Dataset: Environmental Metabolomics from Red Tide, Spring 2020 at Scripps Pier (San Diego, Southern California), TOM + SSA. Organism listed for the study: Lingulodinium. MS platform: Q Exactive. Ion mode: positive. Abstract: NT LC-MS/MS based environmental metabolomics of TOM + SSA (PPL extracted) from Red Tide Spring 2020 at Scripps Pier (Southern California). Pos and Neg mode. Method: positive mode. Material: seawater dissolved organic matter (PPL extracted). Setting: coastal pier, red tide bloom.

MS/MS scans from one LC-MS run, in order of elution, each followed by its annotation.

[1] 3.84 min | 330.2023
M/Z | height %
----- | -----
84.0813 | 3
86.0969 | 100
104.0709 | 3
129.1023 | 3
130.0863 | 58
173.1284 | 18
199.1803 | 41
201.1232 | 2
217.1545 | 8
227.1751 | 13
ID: C15H28N3O5+; most likely C15H27N3O5 as [M+H]+. No structure assigned. Estimated probability 0.99.
Assigned peaks: 227.1751 C12H23N2O2+ (C3H5NO3 lost) | 217.1545 C10H21N2O3+ (C5H7NO2 lost) | 199.1803 C11H23N2O+ (C4H5NO4 lost) | 173.1284 C8H17N2O2+ (C7H11NO3 lost) | 130.0863 C6H12NO2+ | 86.0969 C5H12N+

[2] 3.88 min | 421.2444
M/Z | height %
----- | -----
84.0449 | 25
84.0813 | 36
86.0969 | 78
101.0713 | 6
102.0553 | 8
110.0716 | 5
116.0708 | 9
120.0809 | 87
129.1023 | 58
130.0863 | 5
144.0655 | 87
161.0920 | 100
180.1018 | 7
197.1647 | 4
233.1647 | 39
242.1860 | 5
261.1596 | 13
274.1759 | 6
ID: C21H33N4O5+; most likely C21H32N4O5 as [M+H]+. No structure assigned. Estimated probability 0.99.
Assigned peaks: 274.1759 C12H24N3O4+ (C9H9NO lost) | 261.1596 C15H21N2O2+ (C6H12N2O3 lost) | 242.1860 C12H24N3O2+ (C9H9NO3 lost) | 233.1647 C14H21N2O+ (C7H12N2O4 lost) | 197.1647 C11H21N2O+ | 180.1018 C10H14NO2+ | 161.0920 C6H13N2O3+ | 144.0655 C6H10NO3+ | 130.0863 C6H12NO2+ | 129.1023 C6H13N2O+ | 116.0708 C5H10NO2+ | 110.0716 C5H8N3+ | 102.0553 C4H8NO2+ | 101.0713 C4H9N2O+ | 86.0969 C5H12N+ | 84.0813 C5H10N+ | 84.0449 C4H6NO+

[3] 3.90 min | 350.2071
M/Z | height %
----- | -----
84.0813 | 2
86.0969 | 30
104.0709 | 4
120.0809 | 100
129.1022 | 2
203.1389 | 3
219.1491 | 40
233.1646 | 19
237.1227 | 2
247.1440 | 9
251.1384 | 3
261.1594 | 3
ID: C18H28N3O4+; most likely C18H27N3O4 as [M+H]+. No structure assigned. Estimated probability 0.99.
Assigned peaks: 247.1440 C14H19N2O2+ (C4H9NO2 lost) | 233.1646 C14H21N2O+ (C4H7NO3 lost) | 219.1491 C13H19N2O+ (C5H9NO3 lost) | 86.0969 C5H12N+
Ranked candidates for C18H27N3O4 [M+H]+: Leu-Phe-Ala, CC(C)CC(N)C(=O)NC(Cc1ccccc1)C(=O)NC(C)C(=O)O: 6% | Phe-Leu-Ala, CC(C)CC(NC(=O)C(N)Cc1ccccc1)C(=O)NC(C)C(=O)O: 4% | none of these: 90%

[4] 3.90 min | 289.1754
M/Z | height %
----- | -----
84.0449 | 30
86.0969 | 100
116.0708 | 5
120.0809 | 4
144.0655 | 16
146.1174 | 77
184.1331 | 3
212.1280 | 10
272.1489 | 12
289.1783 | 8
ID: C13H25N2O5+; most likely C13H24N2O5 as [M+H]+. No structure assigned. Estimated probability 1.00.
Assigned peaks: 289.1783 precursor | 272.1489 C13H22NO5+ (NH3 lost) | 212.1280 C11H18NO3+ (C2H7NO2 lost) | 146.1174 C7H16NO2+ (C6H9NO3 lost) | 144.0655 C6H10NO3+ (C7H15NO2 lost) | 116.0708 C5H10NO2+ (C8H15NO3 lost) | 86.0969 C5H12N+ | 84.0449 C4H6NO+
Ranked candidates for C13H24N2O5 [M+H]+: COC(=O)C(N)CCC(=O)NC(CC(C)C)C(=O)OC (in silico): 13% | none of these: 87%

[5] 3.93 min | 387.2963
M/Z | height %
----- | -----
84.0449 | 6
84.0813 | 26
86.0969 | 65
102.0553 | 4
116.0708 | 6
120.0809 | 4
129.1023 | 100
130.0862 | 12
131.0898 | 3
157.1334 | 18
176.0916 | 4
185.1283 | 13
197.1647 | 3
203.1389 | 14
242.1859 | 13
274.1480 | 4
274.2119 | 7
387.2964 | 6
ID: C19H39N4O4+; most likely C19H38N4O4 as [M+H]+. No structure assigned. Class: Polypeptides. Estimated probability 0.95.
Assigned peaks: 387.2964 precursor | 242.1859 C12H24N3O2+ (C7H15NO2 lost) | 203.1389 C9H19N2O3+ (C10H20N2O lost) | 185.1283 C9H17N2O2+ | 157.1334 C8H17N2O+ | 130.0862 C6H12NO2+ | 129.1023 C6H13N2O+ | 116.0708 C5H10NO2+ | 86.0969 C5H12N+ | 84.0813 C5H10N+ | 84.0449 C4H6NO+

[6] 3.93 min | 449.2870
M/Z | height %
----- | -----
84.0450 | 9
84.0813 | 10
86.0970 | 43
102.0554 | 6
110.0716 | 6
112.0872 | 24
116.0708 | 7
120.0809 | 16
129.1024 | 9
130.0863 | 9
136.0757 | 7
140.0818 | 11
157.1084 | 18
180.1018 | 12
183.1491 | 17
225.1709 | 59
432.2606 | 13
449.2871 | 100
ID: C22H37N6O4+; most likely C22H36N6O4 as [M+H]+. No structure assigned. Estimated probability 0.98.
Assigned peaks: 449.2871 precursor | 432.2606 C22H34N5O4+ (NH3 lost) | 225.1709 C11H21N4O+ | 183.1491 C10H19N2O+ | 180.1018 C10H14NO2+ | 157.1084 C6H13N4O+ | 140.0818 C6H10N3O+ | 136.0757 C8H10NO+ | 130.0863 C6H12NO2+ | 129.1024 C6H13N2O+ | 116.0708 C5H10NO2+ | 112.0872 C5H10N3+ | 110.0716 C5H8N3+ | 102.0554 C4H8NO2+ | 86.0970 C5H12N+ | 84.0813 C5H10N+ | 84.0450 C4H6NO+

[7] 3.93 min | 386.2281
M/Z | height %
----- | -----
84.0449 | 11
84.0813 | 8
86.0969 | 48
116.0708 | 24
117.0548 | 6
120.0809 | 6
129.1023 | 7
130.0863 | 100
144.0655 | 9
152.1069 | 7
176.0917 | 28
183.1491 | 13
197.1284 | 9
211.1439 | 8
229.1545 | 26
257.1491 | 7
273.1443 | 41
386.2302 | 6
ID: C18H32N3O6+; most likely C18H31N3O6 as [M+H]+. No structure assigned. Estimated probability 0.99.
Assigned peaks: 386.2302 precursor | 273.1443 C12H21N2O5+ (C6H11NO lost) | 257.1491 C12H21N2O4+ (C6H11NO2 lost) | 229.1545 C11H21N2O3+ (C7H11NO3 lost) | 211.1439 C11H19N2O2+ (C7H13NO4 lost) | 197.1284 C10H17N2O2+ (C8H15NO4 lost) | 183.1491 C10H19N2O+ | 176.0917 C7H14NO4+ | 152.1069 C9H14NO+ | 144.0655 C6H10NO3+ | 130.0863 C6H12NO2+ | 129.1023 C6H13N2O+ | 117.0548 C5H9O3+ | 116.0708 C5H10NO2+ | 86.0969 C5H12N+ | 84.0813 C5H10N+ | 84.0449 C4H6NO+

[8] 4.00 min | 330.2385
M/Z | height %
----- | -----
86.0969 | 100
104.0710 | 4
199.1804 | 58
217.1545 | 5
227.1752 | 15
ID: C16H32N3O4+; most likely C16H31N3O4 as [M+H]+. No structure assigned. Estimated probability 0.99.
Assigned peaks: 227.1752 C12H23N2O2+ (C4H9NO2 lost) | 217.1545 C10H21N2O3+ (C6H11NO lost) | 199.1804 C11H23N2O+ (C5H9NO3 lost) | 86.0969 C5H12N+

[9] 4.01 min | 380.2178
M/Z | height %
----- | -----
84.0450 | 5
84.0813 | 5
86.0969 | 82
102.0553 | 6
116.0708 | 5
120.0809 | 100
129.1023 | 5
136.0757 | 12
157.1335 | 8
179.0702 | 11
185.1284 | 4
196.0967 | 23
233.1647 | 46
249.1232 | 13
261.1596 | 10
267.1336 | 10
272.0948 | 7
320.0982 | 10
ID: C19H30N3O5+; most likely C19H29N3O5 as [M+H]+. No structure assigned. Class: Polypeptides. Estimated probability 0.94.
Assigned peaks: 267.1336 C13H19N2O4+ (C6H11NO lost) | 261.1596 C15H21N2O2+ (C4H9NO3 lost) | 249.1232 C13H17N2O3+ (C6H13NO2 lost) | 233.1647 C14H21N2O+ (C5H9NO4 lost) | 196.0967 C10H14NO3+ (C9H16N2O2 lost) | 185.1284 C9H17N2O2+ (C10H13NO3 lost) | 179.0702 C10H11O3+ | 157.1335 C8H17N2O+ | 136.0757 C8H10NO+ | 129.1023 C6H13N2O+ | 116.0708 C5H10NO2+ | 102.0553 C4H8NO2+ | 86.0969 C5H12N+ | 84.0813 C5H10N+ | 84.0450 C4H6NO+

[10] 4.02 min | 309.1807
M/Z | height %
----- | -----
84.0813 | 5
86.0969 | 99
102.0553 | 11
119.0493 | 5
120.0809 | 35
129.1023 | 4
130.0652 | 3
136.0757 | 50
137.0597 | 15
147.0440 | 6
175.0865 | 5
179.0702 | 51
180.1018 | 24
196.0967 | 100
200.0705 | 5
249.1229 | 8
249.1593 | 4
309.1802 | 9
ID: C16H25N2O4+; most likely C16H24N2O4 as [M+H]+. No structure assigned. Estimated probability 0.98.
Assigned peaks: 309.1802 precursor | 249.1593 C14H21N2O2+ (C2H4O2 lost) | 249.1229 C13H17N2O3+ (C3H8O lost) | 196.0967 C10H14NO3+ (C6H11NO lost) | 180.1018 C10H14NO2+ (C6H11NO2 lost) | 179.0702 C10H11O3+ (C6H14N2O lost) | 175.0865 C10H11N2O+ (C6H14O3 lost) | 147.0440 C9H7O2+ (C7H18N2O2 lost) | 137.0597 C8H9O2+ (C8H16N2O2 lost) | 136.0757 C8H10NO+ (C8H15NO3 lost) | 129.1023 C6H13N2O+ (C10H12O3 lost) | 119.0493 C8H7O+ (C8H18N2O3 lost) | 102.0553 C4H8NO2+ | 86.0969 C5H12N+ | 84.0813 C5H10N+
Ranked candidates for C16H24N2O4 [M+H]+: COC(=O)C(Cc1ccc(O)cc1)NC(=O)C(N)CC(C)C: 30% | none of these: 70%

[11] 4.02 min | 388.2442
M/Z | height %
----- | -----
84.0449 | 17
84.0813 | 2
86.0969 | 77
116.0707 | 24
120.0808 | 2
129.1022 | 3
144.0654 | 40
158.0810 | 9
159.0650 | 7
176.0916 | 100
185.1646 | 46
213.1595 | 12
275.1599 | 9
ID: C18H34N3O6+; most likely C18H33N3O6 as [M+H]+. No structure assigned. Class: Polypeptides. Estimated probability 0.99.
Assigned peaks: 275.1599 C12H23N2O5+ (C6H11NO lost) | 213.1595 C11H21N2O2+ (C7H13NO4 lost) | 185.1646 C10H21N2O+ | 176.0916 C7H14NO4+ | 159.0650 C7H11O4+ | 158.0810 C7H12NO3+ | 144.0654 C6H10NO3+ | 116.0707 C5H10NO2+ | 86.0969 C5H12N+ | 84.0449 C4H6NO+

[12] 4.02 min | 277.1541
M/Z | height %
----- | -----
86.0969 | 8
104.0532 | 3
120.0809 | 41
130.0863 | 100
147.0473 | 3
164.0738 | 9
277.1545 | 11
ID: C15H21N2O3+; most likely C15H20N2O3 as [M+H]+. No structure assigned. Class: Carboxylic acids and derivatives. Estimated probability 0.97.
Assigned peaks: 277.1545 precursor | 130.0863 C6H12NO2+ (C9H9NO lost) | 86.0969 C5H12N+ (C10H9NO3 lost)
Ranked candidates for C15H20N2O3 [M+H]+: COC(=O)C1CCCN1C(=O)C(N)Cc1ccccc1 (in silico): 14% | none of these: 86%

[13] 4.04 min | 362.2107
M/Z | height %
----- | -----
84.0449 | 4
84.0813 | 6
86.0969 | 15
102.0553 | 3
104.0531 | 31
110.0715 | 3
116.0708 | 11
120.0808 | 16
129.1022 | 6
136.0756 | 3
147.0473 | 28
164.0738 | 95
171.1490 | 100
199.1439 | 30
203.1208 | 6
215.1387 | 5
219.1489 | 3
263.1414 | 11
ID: C16H32N3O4S+; most likely C16H31N3O4S as [M+H]+. No structure assigned. Estimated probability 0.99.
Assigned peaks: 215.1387 C10H19N2O3+ (C6H13NOS lost) | 203.1208 C9H19N2OS+ (C7H13NO3 lost) | 199.1439 C10H19N2O2+ (C6H13NO2S lost) | 171.1490 C9H19N2O+ (C7H13NO3S lost) | 164.0738 C6H14NO2S+ (C10H18N2O2 lost) | 147.0473 C6H11O2S+ | 129.1022 C6H13N2O+ | 116.0708 C5H10NO2+ | 104.0531 C4H10NS+ | 86.0969 C5H12N+ | 84.0813 C5H10N+ | 84.0449 C4H6NO+

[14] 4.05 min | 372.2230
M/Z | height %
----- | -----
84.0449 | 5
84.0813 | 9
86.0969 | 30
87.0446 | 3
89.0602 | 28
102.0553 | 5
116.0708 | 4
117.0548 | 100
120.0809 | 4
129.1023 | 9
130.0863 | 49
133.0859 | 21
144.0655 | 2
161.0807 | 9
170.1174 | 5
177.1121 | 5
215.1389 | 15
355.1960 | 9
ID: Composition C15H34NO9+; not identified further. Estimated probability 0.99.
Assigned peaks: 355.1960 C15H31O9+ (NH3 lost) | 177.1121 C8H17O4+ (C7H17NO5 lost) | 170.1174 C9H16NO2+ | 161.0807 C7H13O4+ | 133.0859 C6H13O3+ | 117.0548 C5H9O3+ | 89.0602 C4H9O2+

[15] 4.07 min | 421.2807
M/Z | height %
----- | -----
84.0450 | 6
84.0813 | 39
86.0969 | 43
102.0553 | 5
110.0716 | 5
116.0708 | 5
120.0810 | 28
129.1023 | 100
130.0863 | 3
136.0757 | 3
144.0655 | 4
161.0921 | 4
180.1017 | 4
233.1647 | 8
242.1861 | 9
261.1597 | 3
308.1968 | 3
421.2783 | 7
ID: C22H37N4O4+; most likely C22H36N4O4 as [M+H]+. No structure assigned. Estimated probability 0.97.
Assigned peaks: 421.2783 precursor | 242.1861 C12H24N3O2+ (C10H13NO2 lost) | 233.1647 C14H21N2O+ (C8H16N2O3 lost) | 180.1017 C10H14NO2+ | 129.1023 C6H13N2O+ | 116.0708 C5H10NO2+ | 110.0716 C5H8N3+ | 102.0553 C4H8NO2+ | 86.0969 C5H12N+ | 84.0813 C5H10N+ | 84.0450 C4H6NO+
Ranked candidates for C22H36N4O4 [M+H]+: COC(=O)C(Cc1ccccc1)NC(=O)C(CC(C)C)NC(=O)C(N)CCCCN (in silico): 7% | COC(=O)C(CC(C)C)NC(=O)C(Cc1ccccc1)NC(=O)C(N)CCCCN (in silico): 3% | none of these: 90%

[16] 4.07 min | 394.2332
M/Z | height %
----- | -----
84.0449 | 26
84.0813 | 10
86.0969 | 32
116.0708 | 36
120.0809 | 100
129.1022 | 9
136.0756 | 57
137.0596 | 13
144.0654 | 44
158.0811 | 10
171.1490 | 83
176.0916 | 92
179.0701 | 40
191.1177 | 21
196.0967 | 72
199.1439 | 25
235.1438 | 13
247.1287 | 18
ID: C20H32N3O5+; most likely C20H31N3O5 as [M+H]+. No structure assigned. Estimated probability 1.00.
Assigned peaks: 247.1287 C10H19N2O5+ (C10H13N lost) | 235.1438 C13H19N2O2+ (C7H13NO3 lost) | 199.1439 C10H19N2O2+ (C10H13NO3 lost) | 196.0967 C10H14NO3+ (C10H18N2O2 lost) | 191.1177 C11H15N2O+ | 179.0701 C10H11O3+ | 176.0916 C7H14NO4+ | 171.1490 C9H19N2O+ | 158.0811 C7H12NO3+ | 144.0654 C6H10NO3+ | 137.0596 C8H9O2+ | 136.0756 C8H10NO+ | 129.1022 C6H13N2O+ | 116.0708 C5H10NO2+ | 86.0969 C5H12N+ | 84.0813 C5H10N+ | 84.0449 C4H6NO+

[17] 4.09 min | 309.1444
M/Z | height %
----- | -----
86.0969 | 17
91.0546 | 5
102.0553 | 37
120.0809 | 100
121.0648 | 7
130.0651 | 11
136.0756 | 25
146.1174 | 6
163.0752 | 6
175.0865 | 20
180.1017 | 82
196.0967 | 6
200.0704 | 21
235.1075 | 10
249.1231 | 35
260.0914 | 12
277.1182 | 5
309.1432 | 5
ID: C15H21N2O5+; most likely C15H20N2O5 as [M+H]+. No structure assigned. Estimated probability 0.97.
Assigned peaks: 309.1432 precursor | 277.1182 C14H17N2O4+ (CH4O lost) | 260.0914 C14H14NO4+ (CH7NO lost) | 249.1231 C13H17N2O3+ (C2H4O2 lost) | 235.1075 C12H15N2O3+ (C3H6O2 lost) | 200.0704 C12H10NO2+ (C3H11NO3 lost) | 196.0967 C10H14NO3+ (C5H7NO2 lost) | 180.1017 C10H14NO2+ (C5H7NO3 lost) | 175.0865 C10H11N2O+ (C5H10O4 lost) | 163.0752 C10H11O2+ (C5H10N2O3 lost) | 146.1174 C7H16NO2+ (C8H5NO3 lost) | 136.0756 C8H10NO+ (C7H11NO4 lost) | 130.0651 C9H8N+ (C6H13NO5 lost) | 121.0648 C8H9O+ (C7H12N2O4 lost) | 102.0553 C4H8NO2+ | 91.0546 C7H7+ | 86.0969 C5H12N+
Ranked candidates for C15H20N2O5 [M+H]+: COC(=O)CC(N)C(=O)NC(Cc1ccccc1)C(=O)OC: 49% | none of these: 51%

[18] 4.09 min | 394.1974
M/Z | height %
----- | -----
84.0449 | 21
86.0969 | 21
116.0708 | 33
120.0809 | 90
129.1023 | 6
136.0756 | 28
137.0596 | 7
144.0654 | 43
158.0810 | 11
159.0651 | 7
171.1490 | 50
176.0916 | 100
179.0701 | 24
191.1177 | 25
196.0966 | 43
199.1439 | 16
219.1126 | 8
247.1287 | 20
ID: C19H28N3O6+; most likely C19H27N3O6 as [M+H]+. No structure assigned. Estimated probability 0.96.
Assigned peaks: 247.1287 C10H19N2O5+ (C9H9NO lost) | 219.1126 C12H15N2O2+ (C7H13NO4 lost) | 199.1439 C10H19N2O2+ (C9H9NO4 lost) | 196.0966 C10H14NO3+ (C9H14N2O3 lost) | 191.1177 C11H15N2O+ | 179.0701 C10H11O3+ | 176.0916 C7H14NO4+ | 171.1490 C9H19N2O+ | 159.0651 C7H11O4+ | 158.0810 C7H12NO3+ | 144.0654 C6H10NO3+ | 137.0596 C8H9O2+ | 136.0756 C8H10NO+ | 129.1023 C6H13N2O+ | 116.0708 C5H10NO2+ | 86.0969 C5H12N+ | 84.0449 C4H6NO+

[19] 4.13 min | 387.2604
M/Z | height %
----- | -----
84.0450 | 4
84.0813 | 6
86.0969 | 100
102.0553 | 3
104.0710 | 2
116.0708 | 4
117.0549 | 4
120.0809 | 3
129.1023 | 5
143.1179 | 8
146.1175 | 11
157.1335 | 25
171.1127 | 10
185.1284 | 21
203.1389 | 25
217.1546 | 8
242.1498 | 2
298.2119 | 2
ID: C18H35N4O5+; most likely C18H34N4O5 as [M+H]+. No structure assigned. Estimated probability 0.91.
Assigned peaks: 217.1546 C10H21N2O3+ (C8H14N2O2 lost) | 203.1389 C9H19N2O3+ (C9H16N2O2 lost) | 185.1284 C9H17N2O2+ | 171.1127 C8H15N2O2+ | 157.1335 C8H17N2O+ | 146.1175 C7H16NO2+ | 143.1179 C7H15N2O+ | 129.1023 C6H13N2O+ | 86.0969 C5H12N+ | 84.0813 C5H10N+ | 84.0450 C4H6NO+

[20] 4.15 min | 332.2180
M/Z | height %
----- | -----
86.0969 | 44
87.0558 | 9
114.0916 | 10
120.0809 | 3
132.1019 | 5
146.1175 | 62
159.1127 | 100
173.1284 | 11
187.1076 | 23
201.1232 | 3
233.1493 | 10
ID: C15H30N3O5+; most likely C15H29N3O5 as [M+H]+. No structure assigned. Estimated probability 1.00.
Assigned peaks: 233.1493 C10H21N2O4+ (C5H9NO lost) | 187.1076 C8H15N2O3+ (C7H15NO2 lost) | 173.1284 C8H17N2O2+ (C7H13NO3 lost) | 159.1127 C7H15N2O2+ (C8H15NO3 lost) | 146.1175 C7H16NO2+ (C8H14N2O3 lost) | 132.1019 C6H14NO2+ | 114.0916 C6H12NO+ | 87.0558 C3H7N2O+ | 86.0969 C5H12N+

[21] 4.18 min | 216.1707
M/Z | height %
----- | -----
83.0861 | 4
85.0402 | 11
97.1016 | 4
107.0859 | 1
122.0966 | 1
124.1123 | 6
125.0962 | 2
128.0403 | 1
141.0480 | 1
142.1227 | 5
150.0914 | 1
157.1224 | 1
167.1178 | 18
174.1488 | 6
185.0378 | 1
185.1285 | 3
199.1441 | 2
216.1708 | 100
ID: Tentative composition C10H22N3O2+. Estimated probability 0.81.
Assigned peaks: 216.1708 precursor | 199.1441 C10H19N2O2+ (NH3 lost) | 185.1285 C9H17N2O2+ (CH5N lost) | 174.1488 C9H20NO2+ (CH2N2 lost) | 167.1178 C9H15N2O+ (CH7NO lost) | 157.1224 C9H17O2+ (CH5N3 lost) | 142.1227 C8H16NO+ (C2H6N2O lost) | 125.0962 C8H13O+ (C2H9N3O lost) | 124.1123 C8H14N+ (C2H8N2O2 lost) | 122.0966 C8H12N+ (C2H10N2O2 lost) | 107.0859 C8H11+ (C2H11N3O2 lost) | 97.1016 C7H13+ (C3H9N3O2 lost) | 85.0402 C3H5N2O+ (C7H17NO lost) | 83.0861 C6H11+ (C4H11N3O2 lost)
Ranked candidates for C10H21N3O2 [M+H]+: methyl 8-(diaminomethylideneamino)octanoate, COC(=O)CCCCCCCN=C(N)N: 12% | none of these: 88%

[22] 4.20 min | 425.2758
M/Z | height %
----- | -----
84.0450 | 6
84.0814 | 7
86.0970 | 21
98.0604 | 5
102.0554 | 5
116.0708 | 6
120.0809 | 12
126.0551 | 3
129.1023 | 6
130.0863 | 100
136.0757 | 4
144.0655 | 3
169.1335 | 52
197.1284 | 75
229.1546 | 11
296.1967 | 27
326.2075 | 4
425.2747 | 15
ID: C21H37N4O5+; most likely C21H36N4O5 as [M+H]+. No structure assigned. Estimated probability 0.98.
Assigned peaks: 425.2747 precursor | 326.2075 C16H28N3O4+ (C5H9NO lost) | 296.1967 C15H26N3O3+ (C6H11NO2 lost) | 229.1546 C11H21N2O3+ (C10H16N2O2 lost) | 197.1284 C10H17N2O2+ | 169.1335 C9H17N2O+ | 136.0757 C8H10NO+ | 130.0863 C6H12NO2+ | 129.1023 C6H13N2O+ | 116.0708 C5H10NO2+ | 102.0554 C4H8NO2+ | 98.0604 C5H8NO+ | 86.0970 C5H12N+ | 84.0814 C5H10N+ | 84.0450 C4H6NO+
Ranked candidates for C21H36N4O5 [M+H]+: COC(=O)C1CCCN1C(=O)C(NC(=O)C1CCCN1C(=O)C(N)C(C)C)C(C)C (in silico): 13% | COC(=O)C1CCCN1C(=O)C(NC(=O)C(NC(=O)C1CCCN1)C(C)C)C(C)C (in silico): 4% | none of these: 83%

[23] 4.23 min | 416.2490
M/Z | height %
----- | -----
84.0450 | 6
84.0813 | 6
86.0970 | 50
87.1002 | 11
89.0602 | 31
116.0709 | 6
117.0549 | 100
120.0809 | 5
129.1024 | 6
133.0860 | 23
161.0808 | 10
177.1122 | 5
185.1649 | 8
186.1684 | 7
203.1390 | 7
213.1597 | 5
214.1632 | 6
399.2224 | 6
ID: Composition C17H38NO10+; not identified further. Estimated probability 0.98.
Assigned peaks: 399.2224 C17H35O10+ (NH3 lost) | 177.1122 C8H17O4+ | 161.0808 C7H13O4+ | 133.0860 C6H13O3+ | 117.0549 C5H9O3+ | 89.0602 C4H9O2+

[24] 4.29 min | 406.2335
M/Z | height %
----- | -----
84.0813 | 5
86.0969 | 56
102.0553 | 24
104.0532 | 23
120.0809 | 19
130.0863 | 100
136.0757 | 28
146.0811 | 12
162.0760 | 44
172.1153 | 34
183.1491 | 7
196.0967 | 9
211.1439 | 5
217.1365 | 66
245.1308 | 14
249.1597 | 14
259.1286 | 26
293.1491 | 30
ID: C21H32N3O5+; most likely C21H31N3O5 as [M+H]+. No structure assigned. Estimated probability 0.94.
Assigned peaks: 259.1286 C11H19N2O5+ (C10H13N lost) | 249.1597 C14H21N2O2+ (C7H11NO3 lost) | 211.1439 C11H19N2O2+ (C10H13NO3 lost) | 196.0967 C10H14NO3+ | 183.1491 C10H19N2O+ | 162.0760 C6H12NO4+ | 146.0811 C6H12NO3+ | 136.0757 C8H10NO+ | 130.0863 C6H12NO2+ | 102.0553 C4H8NO2+ | 86.0969 C5H12N+ | 84.0813 C5H10N+

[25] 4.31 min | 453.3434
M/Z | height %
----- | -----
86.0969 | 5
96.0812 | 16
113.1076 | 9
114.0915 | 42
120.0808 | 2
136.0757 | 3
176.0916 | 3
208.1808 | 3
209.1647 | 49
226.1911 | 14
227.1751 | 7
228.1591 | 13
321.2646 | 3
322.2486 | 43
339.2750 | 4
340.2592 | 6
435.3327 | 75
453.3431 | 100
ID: Composition C24H45N4O4+; not identified further. Estimated probability 0.99.
Assigned peaks: 453.3431 precursor | 435.3327 C24H43N4O3+ (H2O lost) | 340.2592 C18H34N3O3+ (C6H11NO lost) | 322.2486 C18H32N3O2+ (C6H13NO2 lost) | 228.1591 C12H22NO3+ | 227.1751 C12H23N2O2+ | 226.1911 C12H24N3O+ | 209.1647 C12H21N2O+ | 208.1808 C12H22N3+ | 114.0915 C6H12NO+ | 113.1076 C6H13N2+ | 96.0812 C6H10N+ | 86.0969 C5H12N+

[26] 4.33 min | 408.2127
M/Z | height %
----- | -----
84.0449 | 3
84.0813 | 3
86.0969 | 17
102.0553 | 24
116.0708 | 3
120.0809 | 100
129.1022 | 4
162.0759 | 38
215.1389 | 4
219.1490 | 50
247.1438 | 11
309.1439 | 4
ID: C20H30N3O6+; most likely C20H29N3O6 as [M+H]+. No structure assigned. Estimated probability 0.99.
Assigned peaks: 247.1438 C14H19N2O2+ (C6H11NO4 lost) | 219.1490 C13H19N2O+ (C7H11NO5 lost) | 162.0759 C6H12NO4+ | 102.0553 C4H8NO2+ | 86.0969 C5H12N+

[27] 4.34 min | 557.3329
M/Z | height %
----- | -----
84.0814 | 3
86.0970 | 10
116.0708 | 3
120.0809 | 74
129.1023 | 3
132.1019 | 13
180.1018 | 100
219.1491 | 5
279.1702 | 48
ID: Composition C30H45N4O6+; not identified further. Estimated probability 0.98.
Assigned peaks: 279.1702 C15H23N2O3+ | 219.1491 C13H19N2O+ | 180.1018 C10H14NO2+ | 132.1019 C6H14NO2+ | 86.0970 C5H12N+
Ranked candidates for C15H22N2O3 [2M+H]+: COC(=O)C(Cc1ccccc1)NC(=O)C(N)C(C)C: 30% | methyl 2-(2-aminopentanoylamino)-3-phenylpropanoate, CCCC(N)C(=O)NC(Cc1ccccc1)C(=O)OC: 10% | none of these: 60%

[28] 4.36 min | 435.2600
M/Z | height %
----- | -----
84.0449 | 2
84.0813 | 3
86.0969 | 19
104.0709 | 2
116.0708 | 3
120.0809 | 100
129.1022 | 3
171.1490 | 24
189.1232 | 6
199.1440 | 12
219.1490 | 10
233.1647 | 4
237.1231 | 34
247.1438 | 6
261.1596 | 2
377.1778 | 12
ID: C22H35N4O5+; most likely C22H34N4O5 as [M+H]+. No structure assigned. Estimated probability 0.91.
Assigned peaks: 247.1438 C14H19N2O2+ (C8H16N2O3 lost) | 237.1231 C12H17N2O3+ (C10H18N2O2 lost) | 233.1647 C14H21N2O+ | 219.1490 C13H19N2O+ | 199.1440 C10H19N2O2+ | 189.1232 C8H17N2O3+ | 171.1490 C9H19N2O+ | 86.0969 C5H12N+

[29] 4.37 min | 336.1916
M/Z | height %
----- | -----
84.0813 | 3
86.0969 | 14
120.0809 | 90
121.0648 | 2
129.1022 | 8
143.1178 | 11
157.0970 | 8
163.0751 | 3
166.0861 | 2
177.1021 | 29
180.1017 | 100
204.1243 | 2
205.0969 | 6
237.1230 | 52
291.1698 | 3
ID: C17H26N3O4+; most likely C17H25N3O4 as [M+H]+. No structure assigned. Estimated probability 0.96.
Assigned peaks: 237.1230 C12H17N2O3+ (C5H9NO lost) | 205.0969 C11H13N2O2+ (C6H13NO2 lost) | 180.1017 C10H14NO2+ (C7H12N2O2 lost) | 177.1021 C10H13N2O+ (C7H13NO3 lost) | 157.0970 C7H13N2O2+ (C10H13NO2 lost) | 143.1178 C7H15N2O+ (C10H11NO3 lost) | 129.1022 C6H13N2O+ | 86.0969 C5H12N+
